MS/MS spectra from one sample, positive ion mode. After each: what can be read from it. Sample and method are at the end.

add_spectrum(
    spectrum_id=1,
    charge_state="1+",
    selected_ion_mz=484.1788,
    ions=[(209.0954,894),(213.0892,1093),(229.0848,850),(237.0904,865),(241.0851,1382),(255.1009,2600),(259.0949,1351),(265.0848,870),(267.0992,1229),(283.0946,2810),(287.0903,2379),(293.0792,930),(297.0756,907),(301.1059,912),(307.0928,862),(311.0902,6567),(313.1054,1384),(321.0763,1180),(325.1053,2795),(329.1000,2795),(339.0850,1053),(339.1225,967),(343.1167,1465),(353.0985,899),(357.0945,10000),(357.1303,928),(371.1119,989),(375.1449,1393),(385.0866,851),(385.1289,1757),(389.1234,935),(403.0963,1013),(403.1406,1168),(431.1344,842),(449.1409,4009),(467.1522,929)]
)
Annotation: Composition C22H30NO11+; not identified further. Estimated probability 0.91. RT = 3.6 min.
Annotated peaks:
209.0954 C15H13O+
213.0892 C14H13O2+
229.0848 C14H13O3+
237.0904 C16H13O2+
241.0851 C15H13O3+
255.1009 C16H15O3+
259.0949 C15H15O4+
265.0848 C17H13O3+
287.0903 C16H15O5+
301.1059 C17H17O5+
325.1053 C19H17O5+
339.0850 C19H15O6+
339.1225 C20H19O5+
343.1167 C19H19O6+
357.0945 C19H17O7+
357.1303 C20H21O6+
371.1119 C20H19O7+
449.1409 C22H25O10+ (H2O + NH3 lost)
467.1522 C22H27O11+ (NH3 lost)

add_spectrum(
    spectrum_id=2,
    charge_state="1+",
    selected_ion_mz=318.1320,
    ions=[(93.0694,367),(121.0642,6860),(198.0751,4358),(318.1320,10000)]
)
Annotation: Ion C17H20NO5+, likely [M+H]+ of C17H19NO5; structure open. Estimated probability 0.83. RT = 0.9 min.
Annotated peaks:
93.0694 C7H9+
121.0642 C8H9O+
198.0751 C9H12NO4+
318.1320 precursor

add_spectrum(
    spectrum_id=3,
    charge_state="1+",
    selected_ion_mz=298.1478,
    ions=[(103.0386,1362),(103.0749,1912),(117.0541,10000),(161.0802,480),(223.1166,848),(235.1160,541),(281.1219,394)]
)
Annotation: Composition C11H24NO8+; not identified further. Estimated probability 1.00. RT = 3.5 min.
Annotated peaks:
103.0386 C4H7O3+
103.0749 C5H11O2+
117.0541 C5H9O3+
161.0802 C7H13O4+
223.1166 C9H19O6+ (C2H5NO2 lost)
235.1160 C10H19O6+ (CH5NO2 lost)

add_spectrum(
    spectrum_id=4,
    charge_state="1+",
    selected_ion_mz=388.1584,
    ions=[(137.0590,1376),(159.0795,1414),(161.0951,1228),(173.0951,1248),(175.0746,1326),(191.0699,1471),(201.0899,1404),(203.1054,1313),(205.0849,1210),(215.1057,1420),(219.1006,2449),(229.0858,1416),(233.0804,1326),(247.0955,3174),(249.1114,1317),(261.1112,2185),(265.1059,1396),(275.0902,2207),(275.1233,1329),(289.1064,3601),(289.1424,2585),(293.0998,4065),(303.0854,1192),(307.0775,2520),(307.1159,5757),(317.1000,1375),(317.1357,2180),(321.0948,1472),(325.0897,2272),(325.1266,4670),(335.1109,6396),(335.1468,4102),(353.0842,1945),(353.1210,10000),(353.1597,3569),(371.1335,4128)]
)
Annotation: Ion C17H26NO9+, likely [M+NH4]+ of C17H22O9; structure open. Class: Prenol lipids. Estimated probability 0.95. RT = 4.0 min.
Annotated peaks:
137.0590 C8H9O2+
159.0795 C11H11O+
161.0951 C11H13O+
173.0951 C12H13O+
175.0746 C11H11O2+
191.0699 C11H11O3+
201.0899 C13H13O2+
203.1054 C13H15O2+
205.0849 C12H13O3+
215.1057 C14H15O2+
219.1006 C13H15O3+
229.0858 C14H13O3+
247.0955 C14H15O4+
249.1114 C14H17O4+
261.1112 C15H17O4+
265.1059 C14H17O5+
275.0902 C15H15O5+
289.1064 C16H17O5+ (CH9NO4 lost)
293.0998 C15H17O6+ (C2H9NO3 lost)
303.0854 C16H15O6+ (CH11NO3 lost)
307.1159 C16H19O6+ (CH7NO3 lost)
317.1000 C17H17O6+ (H9NO3 lost)
321.0948 C16H17O7+ (CH9NO2 lost)
325.0897 C15H17O8+ (C2H9NO lost)
325.1266 C16H21O7+ (CH5NO2 lost)
335.1109 C17H19O7+ (2 H2O + NH3 lost)
353.1210 C17H21O8+ (H2O + NH3 lost)
371.1335 C17H23O9+ (NH3 lost)

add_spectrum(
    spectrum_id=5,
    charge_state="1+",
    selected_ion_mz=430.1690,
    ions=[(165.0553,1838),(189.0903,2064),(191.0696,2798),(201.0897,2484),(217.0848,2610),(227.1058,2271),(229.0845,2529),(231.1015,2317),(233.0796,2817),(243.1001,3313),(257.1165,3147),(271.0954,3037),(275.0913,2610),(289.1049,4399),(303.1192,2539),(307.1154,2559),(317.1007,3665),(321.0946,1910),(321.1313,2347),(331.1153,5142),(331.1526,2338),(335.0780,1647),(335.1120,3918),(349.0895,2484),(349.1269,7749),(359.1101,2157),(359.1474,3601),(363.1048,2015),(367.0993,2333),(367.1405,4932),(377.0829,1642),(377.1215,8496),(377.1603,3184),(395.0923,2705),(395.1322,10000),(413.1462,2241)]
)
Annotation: Ion C19H28NO10+, likely [M+NH4]+ of C19H24O10; structure open. Estimated probability 0.93. RT = 4.1 min.
Annotated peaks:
189.0903 C12H13O2+
191.0696 C11H11O3+
201.0897 C13H13O2+
217.0848 C13H13O3+
227.1058 C15H15O2+
229.0845 C14H13O3+
231.1015 C14H15O3+
233.0796 C13H13O4+
257.1165 C16H17O3+
271.0954 C16H15O4+
289.1049 C16H17O5+
307.1154 C16H19O6+
317.1007 C17H17O6+
321.0946 C16H17O7+
321.1313 C17H21O6+
331.1153 C18H19O6+ (CH9NO4 lost)
335.1120 C17H19O7+ (C2H9NO3 lost)
349.0895 C17H17O8+ (C2H11NO2 lost)
349.1269 C18H21O7+ (CH7NO3 lost)
359.1101 C19H19O7+ (H9NO3 lost)
363.1048 C18H19O8+ (CH9NO2 lost)
367.0993 C17H19O9+ (C2H9NO lost)
377.1215 C19H21O8+ (2 H2O + NH3 lost)
395.1322 C19H23O9+ (H2O + NH3 lost)

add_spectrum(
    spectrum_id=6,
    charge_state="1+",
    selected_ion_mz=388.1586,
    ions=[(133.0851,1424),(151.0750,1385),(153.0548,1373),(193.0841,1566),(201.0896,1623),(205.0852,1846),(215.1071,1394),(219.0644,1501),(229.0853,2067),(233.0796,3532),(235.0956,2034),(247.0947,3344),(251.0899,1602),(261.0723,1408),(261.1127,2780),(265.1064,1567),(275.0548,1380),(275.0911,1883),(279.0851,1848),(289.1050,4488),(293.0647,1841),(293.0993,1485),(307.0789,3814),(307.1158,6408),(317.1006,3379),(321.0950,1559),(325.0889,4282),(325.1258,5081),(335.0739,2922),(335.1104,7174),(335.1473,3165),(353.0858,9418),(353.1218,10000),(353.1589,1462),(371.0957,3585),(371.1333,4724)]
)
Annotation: Ion C17H26NO9+, likely [M+NH4]+ of C17H22O9; structure open. Estimated probability 0.94. RT = 3.3 min.
Annotated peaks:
133.0851 C6H13O3+
151.0750 C9H11O2+
153.0548 C8H9O3+
193.0841 C11H13O3+
201.0896 C13H13O2+
205.0852 C12H13O3+
229.0853 C14H13O3+
235.0956 C13H15O4+
247.0947 C14H15O4+
251.0899 C13H15O5+
265.1064 C14H17O5+
275.0548 C14H11O6+
275.0911 C15H15O5+
279.0851 C14H15O6+
289.1050 C16H17O5+ (CH9NO4 lost)
293.0647 C14H13O7+ (C3H13NO2 lost)
307.0789 C15H15O7+ (C2H11NO2 lost)
307.1158 C16H19O6+ (CH7NO3 lost)
317.1006 C17H17O6+ (H9NO3 lost)
321.0950 C16H17O7+ (CH9NO2 lost)
325.1258 C16H21O7+ (CH5NO2 lost)
335.1104 C17H19O7+ (2 H2O + NH3 lost)
353.1218 C17H21O8+ (H2O + NH3 lost)
371.1333 C17H23O9+ (NH3 lost)

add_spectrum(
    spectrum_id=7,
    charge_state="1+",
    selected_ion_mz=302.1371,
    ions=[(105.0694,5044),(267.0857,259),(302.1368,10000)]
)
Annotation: Tentative composition C17H20NO4+. Estimated probability 0.82. RT = 2.0 min.
Annotated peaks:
105.0694 C8H9+
302.1368 precursor

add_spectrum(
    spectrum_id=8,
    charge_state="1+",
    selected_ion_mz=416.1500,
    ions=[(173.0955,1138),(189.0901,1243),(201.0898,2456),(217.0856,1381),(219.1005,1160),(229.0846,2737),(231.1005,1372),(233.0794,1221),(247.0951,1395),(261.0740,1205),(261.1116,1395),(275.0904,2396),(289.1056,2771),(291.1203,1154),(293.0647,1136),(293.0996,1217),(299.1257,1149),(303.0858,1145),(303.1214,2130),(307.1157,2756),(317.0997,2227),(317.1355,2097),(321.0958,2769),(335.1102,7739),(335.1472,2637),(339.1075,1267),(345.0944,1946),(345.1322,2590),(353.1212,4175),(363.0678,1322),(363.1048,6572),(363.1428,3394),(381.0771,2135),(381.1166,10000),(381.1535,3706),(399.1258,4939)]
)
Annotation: Not annotated. RT = 3.6 min

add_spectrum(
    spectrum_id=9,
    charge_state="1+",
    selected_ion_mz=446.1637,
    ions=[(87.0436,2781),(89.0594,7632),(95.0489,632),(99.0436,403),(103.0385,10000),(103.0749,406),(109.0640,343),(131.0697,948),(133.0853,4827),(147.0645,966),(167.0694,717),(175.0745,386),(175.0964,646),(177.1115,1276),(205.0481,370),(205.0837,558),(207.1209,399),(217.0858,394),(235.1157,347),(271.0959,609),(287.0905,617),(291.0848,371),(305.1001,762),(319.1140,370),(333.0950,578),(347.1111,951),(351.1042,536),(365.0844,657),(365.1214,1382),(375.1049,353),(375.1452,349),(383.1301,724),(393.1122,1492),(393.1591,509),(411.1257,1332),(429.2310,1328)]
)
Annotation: Ion C19H28NO11+, likely [M+NH4]+ of C19H24O11; structure open. Estimated probability 0.88. RT = 3.9 min.
Annotated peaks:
87.0436 C4H7O2+
89.0594 C4H9O2+
95.0489 C6H7O+
99.0436 C5H7O2+
103.0385 C4H7O3+
103.0749 C5H11O2+
131.0697 C6H11O3+
133.0853 C6H13O3+
147.0645 C6H11O4+
167.0694 C9H11O3+
175.0964 C8H15O4+
177.1115 C8H17O4+
271.0959 C16H15O4+
287.0905 C16H15O5+
305.1001 C16H17O6+
333.0950 C17H17O7+
347.1111 C18H19O7+ (CH9NO4 lost)
365.0844 C17H17O9+ (C2H11NO2 lost)
365.1214 C18H21O8+ (CH7NO3 lost)
411.1257 C19H23O10+ (H2O + NH3 lost)

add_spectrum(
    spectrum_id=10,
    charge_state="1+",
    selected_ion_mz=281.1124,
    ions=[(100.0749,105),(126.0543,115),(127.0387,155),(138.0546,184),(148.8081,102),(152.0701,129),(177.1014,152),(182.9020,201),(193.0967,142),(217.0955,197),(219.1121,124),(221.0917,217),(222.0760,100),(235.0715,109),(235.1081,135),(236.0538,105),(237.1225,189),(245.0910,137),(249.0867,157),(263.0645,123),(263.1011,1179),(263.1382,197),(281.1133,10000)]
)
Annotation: Ion C13H17N2O5+, likely [M+H]+ of C13H16N2O5; structure open. Estimated probability 0.72. RT = 0.7 min.
Annotated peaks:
100.0749 C5H10NO+
126.0543 C6H8NO2+
127.0387 C6H7O3+
138.0546 C7H8NO2+
152.0701 C8H10NO2+
177.1014 C10H13N2O+
193.0967 C10H13N2O2+ (C3H4O3 lost)
217.0955 C12H13N2O2+ (CH2O2 + H2O lost)
219.1121 C12H15N2O2+ (CH2O3 lost)
221.0917 C11H13N2O3+ (C2H4O2 lost)
222.0760 C11H12NO4+ (C2H5NO lost)
236.0538 C11H10NO5+ (C2H7N lost)
237.1225 C12H17N2O3+ (CO2 lost)
245.0910 C13H13N2O3+ (2 H2O lost)
249.0867 C12H13N2O4+ (CH4O lost)
263.1011 C13H15N2O4+ (H2O lost)
281.1133 precursor

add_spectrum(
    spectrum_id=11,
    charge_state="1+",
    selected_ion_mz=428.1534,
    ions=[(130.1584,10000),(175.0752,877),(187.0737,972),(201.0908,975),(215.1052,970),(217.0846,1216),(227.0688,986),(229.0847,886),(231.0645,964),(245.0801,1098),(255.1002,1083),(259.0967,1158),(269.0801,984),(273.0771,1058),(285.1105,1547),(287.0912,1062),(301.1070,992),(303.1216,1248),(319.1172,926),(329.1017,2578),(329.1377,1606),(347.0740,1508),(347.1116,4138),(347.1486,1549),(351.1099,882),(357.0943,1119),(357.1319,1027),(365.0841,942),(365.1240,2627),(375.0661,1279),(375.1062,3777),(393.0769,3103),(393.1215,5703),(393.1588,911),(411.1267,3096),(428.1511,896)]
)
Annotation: Composition C19H26NO10+; not identified further. Estimated probability 1.00. RT = 3.0 min.
Annotated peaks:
175.0752 C11H11O2+
187.0737 C12H11O2+
201.0908 C13H13O2+
215.1052 C14H15O2+
217.0846 C13H13O3+
227.0688 C14H11O3+
229.0847 C14H13O3+
231.0645 C13H11O4+
245.0801 C14H13O4+
255.1002 C16H15O3+
269.0801 C16H13O4+
285.1105 C17H17O4+
287.0912 C16H15O5+
303.1216 C17H19O5+
319.1172 C17H19O6+
329.1017 C18H17O6+ (CH9NO4 lost)
347.0740 C17H15O8+ (C2H11NO2 lost)
347.1116 C18H19O7+ (CH7NO3 lost)
357.0943 C19H17O7+ (H9NO3 lost)
365.0841 C17H17O9+ (C2H9NO lost)
375.1062 C19H19O8+ (2 H2O + NH3 lost)
411.1267 C19H23O10+ (NH3 lost)
428.1511 precursor

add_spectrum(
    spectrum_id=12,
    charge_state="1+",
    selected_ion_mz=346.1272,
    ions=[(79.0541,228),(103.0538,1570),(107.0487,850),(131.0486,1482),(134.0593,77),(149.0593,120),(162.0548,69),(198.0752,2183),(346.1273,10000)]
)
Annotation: Tentative composition C18H20NO6+. Estimated probability 0.56. RT = 2.1 min.
Annotated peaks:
79.0541 C6H7+
103.0538 C8H7+
107.0487 C7H7O+
131.0486 C9H7O+
149.0593 C9H9O2+
198.0752 C9H12NO4+
346.1273 precursor

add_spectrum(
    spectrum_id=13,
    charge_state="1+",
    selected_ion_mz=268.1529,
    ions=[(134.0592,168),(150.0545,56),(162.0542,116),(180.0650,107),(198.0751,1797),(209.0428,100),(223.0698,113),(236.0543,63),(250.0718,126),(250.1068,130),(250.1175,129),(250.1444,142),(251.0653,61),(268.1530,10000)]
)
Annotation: Ion C14H22NO4+, likely [M+H]+ of C14H21NO4; structure open. Estimated probability 0.91. RT = 0.9 min.
Annotated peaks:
134.0592 C8H8NO+
180.0650 C9H10NO3+ (C5H12O lost)
198.0751 C9H12NO4+ (C5H10 lost)
268.1530 precursor

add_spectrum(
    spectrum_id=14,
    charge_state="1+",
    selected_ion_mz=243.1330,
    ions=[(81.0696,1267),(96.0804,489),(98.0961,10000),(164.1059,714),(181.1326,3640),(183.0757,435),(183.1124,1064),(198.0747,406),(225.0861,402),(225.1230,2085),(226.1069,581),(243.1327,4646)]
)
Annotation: Composition C11H19N2O4+; not identified further. Estimated probability 1.00. RT = 1.0 min.
Annotated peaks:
81.0696 C6H9+
96.0804 C6H10N+
98.0961 C6H12N+
164.1059 C10H14NO+ (CH5NO3 lost)
181.1326 C10H17N2O+ (CH2O3 lost)
183.0757 C8H11N2O3+ (C3H8O lost)
183.1124 C9H15N2O2+ (C2H4O2 lost)
198.0747 C9H12NO4+ (C2H7N lost)
225.1230 C11H17N2O3+ (H2O lost)
226.1069 C11H16NO4+ (NH3 lost)
243.1327 precursor

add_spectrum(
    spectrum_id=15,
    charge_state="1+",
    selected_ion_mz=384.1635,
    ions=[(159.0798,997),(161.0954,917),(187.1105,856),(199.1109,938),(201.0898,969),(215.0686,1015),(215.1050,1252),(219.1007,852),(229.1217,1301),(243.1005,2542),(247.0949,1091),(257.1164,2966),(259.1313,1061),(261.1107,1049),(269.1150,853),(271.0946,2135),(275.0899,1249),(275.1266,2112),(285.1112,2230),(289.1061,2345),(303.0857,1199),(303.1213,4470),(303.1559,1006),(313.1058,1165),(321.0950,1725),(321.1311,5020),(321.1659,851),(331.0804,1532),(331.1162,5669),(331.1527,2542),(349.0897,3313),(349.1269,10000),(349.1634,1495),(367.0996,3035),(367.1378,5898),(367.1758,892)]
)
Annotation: Ion C18H26NO8+, likely [M+NH4]+ of C18H22O8; structure open. Estimated probability 0.98. RT = 4.0 min.
Annotated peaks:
159.0798 C11H11O+
161.0954 C11H13O+
187.1105 C13H15O+
199.1109 C14H15O+
201.0898 C13H13O2+
215.1050 C14H15O2+
219.1007 C13H15O3+
229.1217 C15H17O2+
243.1005 C15H15O3+
247.0949 C14H15O4+
257.1164 C16H17O3+
259.1313 C16H19O3+
261.1107 C15H17O4+
269.1150 C17H17O3+
271.0946 C16H15O4+
275.0899 C15H15O5+
275.1266 C16H19O4+
285.1112 C17H17O4+ (CH9NO4 lost)
289.1061 C16H17O5+ (C2H9NO3 lost)
303.0857 C16H15O6+ (C2H11NO2 lost)
303.1213 C17H19O5+ (CH7NO3 lost)
313.1058 C18H17O5+ (H9NO3 lost)
321.0950 C16H17O7+ (C2H9NO lost)
321.1311 C17H21O6+ (CH5NO2 lost)
331.1162 C18H19O6+ (2 H2O + NH3 lost)
349.1269 C18H21O7+ (H2O + NH3 lost)
367.1378 C18H23O8+ (NH3 lost)

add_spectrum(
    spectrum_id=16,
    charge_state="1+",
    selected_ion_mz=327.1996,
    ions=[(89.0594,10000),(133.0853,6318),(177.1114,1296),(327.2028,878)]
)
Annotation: heptaethylene glycol, OCCOCCOCCOCCOCCOCCOCCO; C14H30O8, [M+H]+. No standard was run. Estimated probability 0.97. RT = 3.3 min.
Ranked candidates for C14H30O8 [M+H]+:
0.97 heptaethylene glycol, OCCOCCOCCOCCOCCOCCOCCO
0.03 none of these
Annotated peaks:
89.0594 C4H9O2+
133.0853 C6H13O3+
177.1114 C8H17O4+
327.2028 precursor

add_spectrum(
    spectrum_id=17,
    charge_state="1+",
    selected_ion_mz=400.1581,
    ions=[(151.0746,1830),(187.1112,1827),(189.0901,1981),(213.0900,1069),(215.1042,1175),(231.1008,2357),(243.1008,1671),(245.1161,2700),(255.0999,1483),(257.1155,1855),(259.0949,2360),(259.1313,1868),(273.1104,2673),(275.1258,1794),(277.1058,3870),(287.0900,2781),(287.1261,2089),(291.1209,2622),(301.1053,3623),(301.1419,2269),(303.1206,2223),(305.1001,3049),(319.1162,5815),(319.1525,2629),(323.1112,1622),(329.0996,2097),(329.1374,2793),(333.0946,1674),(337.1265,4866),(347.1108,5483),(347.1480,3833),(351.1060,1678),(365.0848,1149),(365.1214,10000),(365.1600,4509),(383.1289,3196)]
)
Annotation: Ion C18H26NO9+, likely [M+NH4]+ of C18H22O9; structure open. Estimated probability 0.97. RT = 4.2 min.
Annotated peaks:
151.0746 C9H11O2+
187.1112 C13H15O+
189.0901 C12H13O2+
213.0900 C14H13O2+
231.1008 C14H15O3+
243.1008 C15H15O3+
245.1161 C15H17O3+
255.0999 C16H15O3+
257.1155 C16H17O3+
259.0949 C15H15O4+
259.1313 C16H19O3+
273.1104 C16H17O4+
275.1258 C16H19O4+
277.1058 C15H17O5+
287.0900 C16H15O5+
287.1261 C17H19O4+
291.1209 C16H19O5+
301.1053 C17H17O5+ (CH9NO4 lost)
303.1206 C17H19O5+ (CH7NO4 lost)
305.1001 C16H17O6+ (C2H9NO3 lost)
319.1162 C17H19O6+ (CH7NO3 lost)
323.1112 C16H19O7+ (C2H7NO2 lost)
329.0996 C18H17O6+ (H9NO3 lost)
333.0946 C17H17O7+ (CH9NO2 lost)
337.1265 C17H21O7+ (CH5NO2 lost)
347.1108 C18H19O7+ (2 H2O + NH3 lost)
351.1060 C17H19O8+ (CH7NO lost)
365.1214 C18H21O8+ (H2O + NH3 lost)

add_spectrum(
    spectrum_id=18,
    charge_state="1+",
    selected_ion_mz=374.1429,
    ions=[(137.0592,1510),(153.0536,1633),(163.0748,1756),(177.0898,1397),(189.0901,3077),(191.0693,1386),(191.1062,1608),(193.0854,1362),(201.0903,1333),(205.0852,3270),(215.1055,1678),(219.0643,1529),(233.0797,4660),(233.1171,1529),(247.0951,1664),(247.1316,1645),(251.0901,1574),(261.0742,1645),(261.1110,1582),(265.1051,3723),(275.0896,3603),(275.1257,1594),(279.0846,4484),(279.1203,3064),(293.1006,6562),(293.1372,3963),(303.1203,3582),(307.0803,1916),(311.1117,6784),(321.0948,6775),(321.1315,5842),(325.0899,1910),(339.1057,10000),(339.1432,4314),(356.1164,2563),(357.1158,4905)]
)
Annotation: Ion C16H24NO9+, likely [M+NH4]+ of C16H20O9; structure open. Estimated probability 0.95. RT = 3.7 min.
Annotated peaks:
137.0592 C8H9O2+
153.0536 C8H9O3+
163.0748 C10H11O2+
177.0898 C11H13O2+
189.0901 C12H13O2+
191.0693 C11H11O3+
191.1062 C12H15O2+
193.0854 C11H13O3+
201.0903 C13H13O2+
205.0852 C12H13O3+
215.1055 C14H15O2+
233.0797 C13H13O4+
233.1171 C14H17O3+
247.0951 C14H15O4+
247.1316 C15H19O3+
251.0901 C13H15O5+
261.0742 C14H13O5+
261.1110 C15H17O4+
265.1051 C14H17O5+
275.0896 C15H15O5+ (CH9NO4 lost)
279.0846 C14H15O6+ (C2H9NO3 lost)
293.1006 C15H17O6+ (CH7NO3 lost)
307.0803 C15H15O7+ (CH9NO2 lost)
311.1117 C15H19O7+ (CH5NO2 lost)
321.0948 C16H17O7+ (2 H2O + NH3 lost)
325.0899 C15H17O8+ (CH7NO lost)
339.1057 C16H19O8+ (H2O + NH3 lost)
357.1158 C16H21O9+ (NH3 lost)

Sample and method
Source given for the study: environmental samples
Instrument: Q Exactive
This injection: method: C18 reverse phase, positive mode, Q Exactive; setting: Amazon rain-forest soil; extract: solid phase extraction (PPL), methanol; material: soil dissolved organic matter
Title: Soil DOM
